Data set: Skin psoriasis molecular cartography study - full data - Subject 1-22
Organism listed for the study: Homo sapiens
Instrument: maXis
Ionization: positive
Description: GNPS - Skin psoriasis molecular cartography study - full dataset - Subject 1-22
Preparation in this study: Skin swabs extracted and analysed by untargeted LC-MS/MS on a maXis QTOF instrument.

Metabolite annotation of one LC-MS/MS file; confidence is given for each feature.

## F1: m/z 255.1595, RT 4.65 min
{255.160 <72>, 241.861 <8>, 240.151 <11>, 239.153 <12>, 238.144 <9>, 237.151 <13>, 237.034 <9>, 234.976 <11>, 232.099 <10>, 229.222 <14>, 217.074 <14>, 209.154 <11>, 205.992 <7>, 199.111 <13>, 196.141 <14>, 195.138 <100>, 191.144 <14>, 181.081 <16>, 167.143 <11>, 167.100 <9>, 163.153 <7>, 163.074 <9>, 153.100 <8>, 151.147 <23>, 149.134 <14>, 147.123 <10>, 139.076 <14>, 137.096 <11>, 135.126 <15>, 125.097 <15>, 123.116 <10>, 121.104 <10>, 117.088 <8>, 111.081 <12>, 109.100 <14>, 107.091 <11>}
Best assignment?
The ion is C14H23O4+. Confidence 0.90.
Fragment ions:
- 255.160: C14H23O4+ precursor
- 209.154: C13H21O2+ (loss of CH2O2)
- 195.138: C12H19O2+ (loss of C2H4O2)
- 191.144: C13H19O+ (loss of CH2O2 + H2O)
- 167.143: C11H19O+ (loss of C3H4O3)
- 151.147: C11H19+
- 149.134: C11H17+
- 139.076: C8H11O2+
- 137.096: C9H13O+
- 123.116: C9H15+
- 111.081: C7H11O+

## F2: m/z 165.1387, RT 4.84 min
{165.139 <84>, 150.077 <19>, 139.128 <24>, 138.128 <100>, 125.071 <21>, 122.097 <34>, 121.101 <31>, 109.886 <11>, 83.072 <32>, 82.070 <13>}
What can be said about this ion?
C10H17N2+; most likely C10H16N2 as [M+H]+. No structure assigned. Confidence 0.90.
Fragment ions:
- 165.139: C10H17N2+ precursor
- 138.128: C9H16N+ (loss of HCN)
- 122.097: C8H12N+ (loss of C2H5N)
- 121.101: C9H13+ (loss of CH4N2)
